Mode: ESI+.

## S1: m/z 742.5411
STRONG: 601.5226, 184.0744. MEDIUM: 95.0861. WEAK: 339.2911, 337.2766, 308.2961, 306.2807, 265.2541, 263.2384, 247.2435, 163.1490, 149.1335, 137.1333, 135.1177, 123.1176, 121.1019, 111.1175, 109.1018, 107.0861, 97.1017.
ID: Composition C41H77NO8P+; not identified further. Likely class: Glycerophospholipids. (p = 1.00). Elutes at 1182 s.
Annotated peaks: 601.5226 = C39H69O4+ (loss of C2H8NO4P); 306.2807 = C20H36NO+; 265.2541 = C18H33O+; 263.2384 = C18H31O+; 184.0744 = C5H15NO4P+; 135.1177 = C10H15+; 123.1176 = C9H15+; 121.1019 = C9H13+; 109.1018 = C8H13+; 97.1017 = C7H13+; 95.0861 = C7H11+

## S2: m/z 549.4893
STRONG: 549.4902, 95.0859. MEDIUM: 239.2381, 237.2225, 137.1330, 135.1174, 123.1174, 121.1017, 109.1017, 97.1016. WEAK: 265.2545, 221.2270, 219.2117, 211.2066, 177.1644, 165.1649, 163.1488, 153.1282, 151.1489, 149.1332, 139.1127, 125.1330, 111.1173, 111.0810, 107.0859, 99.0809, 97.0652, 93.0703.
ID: C35H65O4+; most likely C35H66O5 as [M+H-H2O]+. No structure assigned. Likely class: Glycerolipids. (p = 0.92). Elutes at 1150 s.
Annotated peaks: 549.4902 = C35H65O4+ (precursor); 265.2545 = C18H33O+; 239.2381 = C16H31O+; 237.2225 = C16H29O+; 221.2270 = C16H29+; 219.2117 = C16H27+; 211.2066 = C14H27O+; 165.1649 = C12H21+; 163.1488 = C12H19+; 153.1282 = C10H17O+; 151.1489 = C11H19+; 149.1332 = C11H17+; 137.1330 = C10H17+; 135.1174 = C10H15+; 125.1330 = C9H17+; 123.1174 = C9H15+; 121.1017 = C9H13+; 111.1173 = C8H15+; 111.0810 = C7H11O+; 109.1017 = C8H13+; 107.0859 = C8H11+; 97.1016 = C7H13+; 95.0859 = C7H11+; 93.0703 = C7H9+

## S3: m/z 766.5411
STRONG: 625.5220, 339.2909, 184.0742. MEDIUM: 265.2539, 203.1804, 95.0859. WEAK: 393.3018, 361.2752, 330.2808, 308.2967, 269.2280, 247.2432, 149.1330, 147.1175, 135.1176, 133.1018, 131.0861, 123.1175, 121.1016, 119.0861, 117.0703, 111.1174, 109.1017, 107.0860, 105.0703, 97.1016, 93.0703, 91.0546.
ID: Composition C43H77NO8P+; not identified further. Likely class: Glycerophospholipids. (p = 1.00). Elutes at 1173 s.
Annotated peaks: 625.5220 = C41H69O4+ (loss of C2H8NO4P); 393.3018 = C24H41O4+; 339.2909 = C21H39O3+; 330.2808 = C22H36NO+; 265.2539 = C18H33O+; 247.2432 = C18H31+; 203.1804 = C15H23+; 184.0742 = C5H15NO4P+; 135.1176 = C10H15+; 133.1018 = C10H13+; 121.1016 = C9H13+; 119.0861 = C9H11+; 109.1017 = C8H13+; 107.0860 = C8H11+; 105.0703 = C8H9+; 97.1016 = C7H13+; 95.0859 = C7H11+; 93.0703 = C7H9+; 91.0546 = C7H7+

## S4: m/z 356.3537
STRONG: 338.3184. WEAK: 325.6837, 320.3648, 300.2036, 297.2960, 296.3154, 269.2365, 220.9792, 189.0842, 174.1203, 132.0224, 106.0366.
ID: Composition C22H46NO2+; not identified further. (p = 0.96). Elutes at 1080 s.

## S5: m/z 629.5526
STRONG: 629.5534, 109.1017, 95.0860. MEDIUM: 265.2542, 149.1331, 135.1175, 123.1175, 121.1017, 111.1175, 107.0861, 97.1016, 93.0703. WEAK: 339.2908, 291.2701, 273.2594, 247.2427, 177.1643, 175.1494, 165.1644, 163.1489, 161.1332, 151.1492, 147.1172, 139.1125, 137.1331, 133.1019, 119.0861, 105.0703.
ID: Best ion formula, uncertain: C41H73O4+. Elutes at 1064 s.
Annotated peaks: 629.5534 = C41H73O4+ (precursor); 339.2908 = C21H39O3+; 291.2701 = C20H35O+; 273.2594 = C20H33+; 265.2542 = C18H33O+; 247.2427 = C18H31+; 177.1643 = C13H21+; 175.1494 = C13H19+; 165.1644 = C12H21+; 163.1489 = C12H19+; 161.1332 = C12H17+; 151.1492 = C11H19+; 149.1331 = C11H17+; 147.1172 = C11H15+; 139.1125 = C9H15O+; 137.1331 = C10H17+; 135.1175 = C10H15+; 133.1019 = C10H13+; 123.1175 = C9H15+; 121.1017 = C9H13+; 119.0861 = C9H11+; 111.1175 = C8H15+; 109.1017 = C8H13+; 107.0861 = C8H11+; 105.0703 = C8H9+; 97.1016 = C7H13+; 95.0860 = C7H11+; 93.0703 = C7H9+

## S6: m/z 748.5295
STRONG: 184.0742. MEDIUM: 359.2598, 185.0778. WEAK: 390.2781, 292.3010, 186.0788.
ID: Composition C43H75NO7P+; not identified further. Likely class: Glycerophospholipids. (p = 0.96). Elutes at 1153 s.
Annotated peaks: 390.2781 = C20H41NO4P+; 359.2598 = C23H35O3+; 184.0742 = C5H15NO4P+

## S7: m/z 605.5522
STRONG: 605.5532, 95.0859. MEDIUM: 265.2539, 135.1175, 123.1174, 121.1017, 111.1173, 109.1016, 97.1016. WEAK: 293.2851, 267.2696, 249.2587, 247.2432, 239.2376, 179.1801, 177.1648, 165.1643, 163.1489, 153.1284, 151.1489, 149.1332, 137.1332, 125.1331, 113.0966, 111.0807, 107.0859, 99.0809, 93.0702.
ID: C39H73O4+; most likely C39H74O5 as [M+H-H2O]+. No structure assigned. Likely class: Glycerolipids. (p = 0.95). Elutes at 1124 s.
Annotated peaks: 605.5532 = C39H73O4+ (precursor); 267.2696 = C18H35O+; 265.2539 = C18H33O+; 249.2587 = C18H33+; 247.2432 = C18H31+; 165.1643 = C12H21+; 163.1489 = C12H19+; 151.1489 = C11H19+; 149.1332 = C11H17+; 137.1332 = C10H17+; 135.1175 = C10H15+; 125.1331 = C9H17+; 123.1174 = C9H15+; 121.1017 = C9H13+; 113.0966 = C7H13O+; 111.1173 = C8H15+; 109.1016 = C8H13+; 107.0859 = C8H11+; 97.1016 = C7H13+; 95.0859 = C7H11+; 93.0702 = C7H9+

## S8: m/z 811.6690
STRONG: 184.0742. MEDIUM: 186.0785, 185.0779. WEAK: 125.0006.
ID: Fragments are those of a sphingomyelin. Mass fits SM 42:3;O2, C47H91N2O6P, as [M+H]+. Elutes at 1177 s.
Annotated peaks: 184.0742 = C5H15NO4P+

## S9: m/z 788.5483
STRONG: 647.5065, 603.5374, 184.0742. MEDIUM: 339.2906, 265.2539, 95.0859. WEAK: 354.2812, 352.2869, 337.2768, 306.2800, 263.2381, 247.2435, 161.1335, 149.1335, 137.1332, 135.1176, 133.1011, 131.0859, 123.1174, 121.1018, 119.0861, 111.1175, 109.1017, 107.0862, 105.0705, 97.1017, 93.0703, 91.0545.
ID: PS 36:2, C42H78NO10P, [M+H]+; phosphatidylserine by its class-specific fragments. Elutes at 1049 s.
Annotated peaks: 647.5065 = C39H70NO4P+•; 603.5374 = C39H71O4+ (loss of C3H8NO6P); 352.2869 = C21H38NO3+; 339.2906 = C21H39O3+; 265.2539 = C18H33O+; 135.1176 = C10H15+; 123.1174 = C9H15+; 121.1018 = C9H13+; 109.1017 = C8H13+; 107.0862 = C8H11+; 97.1017 = C7H13+; 95.0859 = C7H11+; 93.0703 = C7H9+

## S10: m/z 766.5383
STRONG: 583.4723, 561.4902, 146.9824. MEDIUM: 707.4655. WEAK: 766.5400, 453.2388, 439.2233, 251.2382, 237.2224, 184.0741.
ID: C41H78NNaO8P+; most likely C41H78NO8P as [M+Na]+. No structure assigned. Likely class: Glycerophospholipids. (p = 0.98). Elutes at 1070 s.
Annotated peaks: 766.5400 = C41H78NNaO8P+ (precursor); 707.4655 = C38H69NaO8P+ (loss of C3H9N); 561.4902 = C36H65O4+; 146.9824 = C2H5NaO4P+

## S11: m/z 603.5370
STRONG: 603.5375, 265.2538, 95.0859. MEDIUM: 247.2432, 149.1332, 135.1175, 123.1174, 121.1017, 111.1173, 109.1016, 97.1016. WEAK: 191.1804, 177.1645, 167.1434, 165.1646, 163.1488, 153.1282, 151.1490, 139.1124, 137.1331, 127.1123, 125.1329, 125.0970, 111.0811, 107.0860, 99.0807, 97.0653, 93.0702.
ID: C39H71O4+; most likely C39H72O5 as [M+H-H2O]+. No structure assigned. (p = 0.96). Elutes at 1035 s.
Annotated peaks: 603.5375 = C39H71O4+ (precursor); 265.2538 = C18H33O+; 247.2432 = C18H31+; 177.1645 = C13H21+; 167.1434 = C11H19O+; 165.1646 = C12H21+; 163.1488 = C12H19+; 153.1282 = C10H17O+; 151.1490 = C11H19+; 149.1332 = C11H17+; 139.1124 = C9H15O+; 137.1331 = C10H17+; 135.1175 = C10H15+; 127.1123 = C8H15O+; 125.1329 = C9H17+; 123.1174 = C9H15+; 121.1017 = C9H13+; 111.1173 = C8H15+; 111.0811 = C7H11O+; 109.1016 = C8H13+; 107.0860 = C8H11+; 99.0807 = C6H11O+; 97.1016 = C7H13+; 97.0653 = C6H9O+; 95.0859 = C7H11+; 93.0702 = C7H9+

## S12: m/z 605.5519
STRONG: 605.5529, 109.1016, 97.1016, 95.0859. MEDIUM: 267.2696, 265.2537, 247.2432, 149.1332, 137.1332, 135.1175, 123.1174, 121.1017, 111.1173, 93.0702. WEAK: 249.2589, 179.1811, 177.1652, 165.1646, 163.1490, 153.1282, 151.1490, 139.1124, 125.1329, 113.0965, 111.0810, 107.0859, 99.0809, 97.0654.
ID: C39H73O4+; most likely C39H74O5 as [M+H-H2O]+. No structure assigned. Likely class: Glycerolipids. (p = 0.95). Elutes at 1143 s.
Annotated peaks: 605.5529 = C39H73O4+ (precursor); 267.2696 = C18H35O+; 265.2537 = C18H33O+; 247.2432 = C18H31+; 165.1646 = C12H21+; 163.1490 = C12H19+; 153.1282 = C10H17O+; 151.1490 = C11H19+; 149.1332 = C11H17+; 137.1332 = C10H17+; 135.1175 = C10H15+; 125.1329 = C9H17+; 123.1174 = C9H15+; 121.1017 = C9H13+; 111.1173 = C8H15+; 109.1016 = C8H13+; 107.0859 = C8H11+; 97.1016 = C7H13+; 95.0859 = C7H11+; 93.0702 = C7H9+

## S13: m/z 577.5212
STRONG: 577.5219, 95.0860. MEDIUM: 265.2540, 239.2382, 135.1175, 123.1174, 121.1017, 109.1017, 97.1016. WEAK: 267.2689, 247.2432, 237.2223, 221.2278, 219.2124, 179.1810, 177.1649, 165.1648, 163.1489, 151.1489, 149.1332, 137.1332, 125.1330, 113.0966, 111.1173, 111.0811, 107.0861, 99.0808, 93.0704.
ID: Composition C37H69O4+; not identified further. Likely class: Glycerolipids. (p = 1.00). Elutes at 1032 s.
Annotated peaks: 577.5219 = C37H69O4+ (precursor); 265.2540 = C18H33O+; 247.2432 = C18H31+; 239.2382 = C16H31O+; 237.2223 = C16H29O+; 221.2278 = C16H29+; 165.1648 = C12H21+; 163.1489 = C12H19+; 151.1489 = C11H19+; 149.1332 = C11H17+; 137.1332 = C10H17+; 135.1175 = C10H15+; 125.1330 = C9H17+; 123.1174 = C9H15+; 121.1017 = C9H13+; 113.0966 = C7H13O+; 111.1173 = C8H15+; 109.1017 = C8H13+; 107.0861 = C8H11+; 97.1016 = C7H13+; 95.0860 = C7H11+; 93.0704 = C7H9+

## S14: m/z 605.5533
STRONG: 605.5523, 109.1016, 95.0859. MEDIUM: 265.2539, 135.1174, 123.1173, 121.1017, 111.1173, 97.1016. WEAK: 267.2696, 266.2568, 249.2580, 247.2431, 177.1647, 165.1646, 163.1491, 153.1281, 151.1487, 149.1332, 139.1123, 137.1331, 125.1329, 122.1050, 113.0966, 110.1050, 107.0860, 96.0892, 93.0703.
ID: C39H73O4+; most likely C39H74O5 as [M+H-H2O]+. No structure assigned. (p = 0.95). Elutes at 1056 s.
Annotated peaks: 605.5523 = C39H73O4+ (precursor); 267.2696 = C18H35O+; 265.2539 = C18H33O+; 249.2580 = C18H33+; 247.2431 = C18H31+; 165.1646 = C12H21+; 163.1491 = C12H19+; 153.1281 = C10H17O+; 151.1487 = C11H19+; 149.1332 = C11H17+; 139.1123 = C9H15O+; 137.1331 = C10H17+; 135.1174 = C10H15+; 125.1329 = C9H17+; 123.1173 = C9H15+; 121.1017 = C9H13+; 111.1173 = C8H15+; 109.1016 = C8H13+; 107.0860 = C8H11+; 97.1016 = C7H13+; 95.0859 = C7H11+; 93.0703 = C7H9+

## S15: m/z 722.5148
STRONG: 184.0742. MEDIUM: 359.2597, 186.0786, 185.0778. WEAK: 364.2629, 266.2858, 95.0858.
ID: Composition C41H73NO7P+; not identified further. Likely class: Glycerophospholipids. (p = 0.99). Elutes at 1142 s.
Annotated peaks: 364.2629 = C18H39NO4P+; 359.2597 = C23H35O3+; 266.2858 = C18H36N+; 184.0742 = C5H15NO4P+

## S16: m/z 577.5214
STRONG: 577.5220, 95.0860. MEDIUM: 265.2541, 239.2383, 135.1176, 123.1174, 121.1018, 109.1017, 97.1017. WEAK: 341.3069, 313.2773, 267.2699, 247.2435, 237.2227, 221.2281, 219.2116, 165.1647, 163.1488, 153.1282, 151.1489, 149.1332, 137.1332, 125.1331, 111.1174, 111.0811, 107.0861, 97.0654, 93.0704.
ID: Composition C37H69O4+; not identified further. Likely class: Glycerolipids. (p = 1.00). Elutes at 1043 s.
Annotated peaks: 577.5220 = C37H69O4+ (precursor); 341.3069 = C21H41O3+; 267.2699 = C18H35O+; 265.2541 = C18H33O+; 247.2435 = C18H31+; 239.2383 = C16H31O+; 237.2227 = C16H29O+; 221.2281 = C16H29+; 219.2116 = C16H27+; 165.1647 = C12H21+; 163.1488 = C12H19+; 153.1282 = C10H17O+; 151.1489 = C11H19+; 149.1332 = C11H17+; 137.1332 = C10H17+; 135.1176 = C10H15+; 125.1331 = C9H17+; 123.1174 = C9H15+; 121.1018 = C9H13+; 111.1174 = C8H15+; 111.0811 = C7H11O+; 109.1017 = C8H13+; 107.0861 = C8H11+; 97.1017 = C7H13+; 97.0654 = C6H9O+; 95.0860 = C7H11+; 93.0704 = C7H9+

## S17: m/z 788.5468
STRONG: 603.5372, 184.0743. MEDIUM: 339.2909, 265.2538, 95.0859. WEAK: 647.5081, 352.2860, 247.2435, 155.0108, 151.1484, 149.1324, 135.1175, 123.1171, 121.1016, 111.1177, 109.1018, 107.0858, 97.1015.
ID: phosphatidylserine; PS 36:2; C42H78NO10P; [M+H]+. Only the total of carbons and double bonds is known. Elutes at 1040 s.
Annotated peaks: 603.5372 = C39H71O4+ (loss of C3H8NO6P); 352.2860 = C21H38NO3+; 339.2909 = C21H39O3+; 265.2538 = C18H33O+; 247.2435 = C18H31+; 135.1175 = C10H15+; 121.1016 = C9H13+; 109.1018 = C8H13+; 97.1015 = C7H13+; 95.0859 = C7H11+

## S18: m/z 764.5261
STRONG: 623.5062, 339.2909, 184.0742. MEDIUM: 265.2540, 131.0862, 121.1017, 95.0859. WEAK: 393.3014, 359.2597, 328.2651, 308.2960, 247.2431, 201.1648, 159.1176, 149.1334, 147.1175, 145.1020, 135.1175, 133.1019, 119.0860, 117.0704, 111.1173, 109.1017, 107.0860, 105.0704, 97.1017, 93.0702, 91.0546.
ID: Composition C43H75NO8P+; not identified further. Likely class: Glycerophospholipids. (p = 1.00). Elutes at 1096 s.
Annotated peaks: 623.5062 = C41H67O4+ (loss of C2H8NO4P); 393.3014 = C24H41O4+; 339.2909 = C21H39O3+; 328.2651 = C22H34NO+; 265.2540 = C18H33O+; 247.2431 = C18H31+; 201.1648 = C15H21+; 184.0742 = C5H15NO4P+; 159.1176 = C12H15+; 145.1020 = C11H13+; 135.1175 = C10H15+; 133.1019 = C10H13+; 131.0862 = C10H11+; 121.1017 = C9H13+; 119.0860 = C9H11+; 117.0704 = C9H9+; 109.1017 = C8H13+; 107.0860 = C8H11+; 105.0704 = C8H9+; 97.1017 = C7H13+; 95.0859 = C7H11+; 93.0702 = C7H9+; 91.0546 = C7H7+

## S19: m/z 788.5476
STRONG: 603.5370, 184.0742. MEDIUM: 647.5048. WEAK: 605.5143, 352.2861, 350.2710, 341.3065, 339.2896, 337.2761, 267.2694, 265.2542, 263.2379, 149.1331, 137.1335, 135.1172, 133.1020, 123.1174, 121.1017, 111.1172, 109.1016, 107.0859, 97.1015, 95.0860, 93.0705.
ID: Lipid: PS 36:2 (C42H78NO10P, [M+H]+). Elutes at 1067 s.
Annotated peaks: 647.5048 = C36H72O7P+ (loss of C6H7NO3); 603.5370 = C39H71O4+ (loss of C3H8NO6P); 352.2861 = C21H38NO3+; 350.2710 = C21H36NO3+; 265.2542 = C18H33O+; 263.2379 = C18H31O+; 135.1172 = C10H15+; 121.1017 = C9H13+; 109.1016 = C8H13+; 97.1015 = C7H13+; 95.0860 = C7H11+

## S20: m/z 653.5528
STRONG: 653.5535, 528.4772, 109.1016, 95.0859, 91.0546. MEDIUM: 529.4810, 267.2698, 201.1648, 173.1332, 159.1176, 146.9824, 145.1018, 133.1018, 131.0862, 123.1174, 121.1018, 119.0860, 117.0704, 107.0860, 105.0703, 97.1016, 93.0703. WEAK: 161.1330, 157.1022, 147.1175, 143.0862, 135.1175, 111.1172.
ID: Composition C43H73O4+; not identified further. Likely class: Glycerolipids. (p = 0.98). Elutes at 1046 s.
Annotated peaks: 653.5535 = C43H73O4+ (precursor); 267.2698 = C18H35O+; 201.1648 = C15H21+; 173.1332 = C13H17+; 161.1330 = C12H17+; 159.1176 = C12H15+; 157.1022 = C12H13+; 147.1175 = C11H15+; 145.1018 = C11H13+; 143.0862 = C11H11+; 135.1175 = C10H15+; 133.1018 = C10H13+; 131.0862 = C10H11+; 123.1174 = C9H15+; 121.1018 = C9H13+; 119.0860 = C9H11+; 117.0704 = C9H9+; 111.1172 = C8H15+; 109.1016 = C8H13+; 107.0860 = C8H11+; 105.0703 = C8H9+; 97.1016 = C7H13+; 95.0859 = C7H11+; 93.0703 = C7H9+; 91.0546 = C7H7+

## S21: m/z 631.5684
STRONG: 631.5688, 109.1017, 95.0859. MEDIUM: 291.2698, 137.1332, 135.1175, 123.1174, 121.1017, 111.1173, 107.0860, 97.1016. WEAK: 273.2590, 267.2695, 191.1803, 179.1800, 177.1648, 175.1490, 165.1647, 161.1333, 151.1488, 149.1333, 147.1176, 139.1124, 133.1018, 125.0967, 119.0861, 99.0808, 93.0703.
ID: Best ion formula, uncertain: C41H75O4+. Elutes at 1156 s.
Annotated peaks: 631.5688 = C41H75O4+ (precursor); 291.2698 = C20H35O+; 273.2590 = C20H33+; 267.2695 = C18H35O+; 191.1803 = C14H23+; 179.1800 = C13H23+; 177.1648 = C13H21+; 175.1490 = C13H19+; 165.1647 = C12H21+; 161.1333 = C12H17+; 151.1488 = C11H19+; 149.1333 = C11H17+; 147.1176 = C11H15+; 139.1124 = C9H15O+; 137.1332 = C10H17+; 135.1175 = C10H15+; 133.1018 = C10H13+; 125.0967 = C8H13O+; 123.1174 = C9H15+; 121.1017 = C9H13+; 119.0861 = C9H11+; 111.1173 = C8H15+; 109.1017 = C8H13+; 107.0860 = C8H11+; 99.0808 = C6H11O+; 97.1016 = C7H13+; 95.0859 = C7H11+; 93.0703 = C7H9+

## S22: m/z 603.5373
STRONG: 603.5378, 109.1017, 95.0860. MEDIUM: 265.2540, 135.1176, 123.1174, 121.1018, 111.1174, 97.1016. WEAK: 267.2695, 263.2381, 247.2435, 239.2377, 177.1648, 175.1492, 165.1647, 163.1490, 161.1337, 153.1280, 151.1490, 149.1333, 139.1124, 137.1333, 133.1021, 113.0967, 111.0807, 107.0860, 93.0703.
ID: C39H71O4+; most likely C39H72O5 as [M+H-H2O]+. No structure assigned. Likely class: Glycerolipids. (p = 0.91). Elutes at 1045 s.
Annotated peaks: 603.5378 = C39H71O4+ (precursor); 267.2695 = C18H35O+; 265.2540 = C18H33O+; 263.2381 = C18H31O+; 247.2435 = C18H31+; 239.2377 = C16H31O+; 177.1648 = C13H21+; 175.1492 = C13H19+; 165.1647 = C12H21+; 163.1490 = C12H19+; 161.1337 = C12H17+; 153.1280 = C10H17O+; 151.1490 = C11H19+; 149.1333 = C11H17+; 139.1124 = C9H15O+; 137.1333 = C10H17+; 135.1176 = C10H15+; 133.1021 = C10H13+; 123.1174 = C9H15+; 121.1018 = C9H13+; 113.0967 = C7H13O+; 111.1174 = C8H15+; 111.0807 = C7H11O+; 109.1017 = C8H13+; 107.0860 = C8H11+; 97.1016 = C7H13+; 95.0860 = C7H11+; 93.0703 = C7H9+

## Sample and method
Species: Homo sapiens
Acquired on: LTQ Orbitrap Velos
This injection: strain: HEK293T; time: 48 h; treatment: viral protein orf6 plasmid; material: cells
Title: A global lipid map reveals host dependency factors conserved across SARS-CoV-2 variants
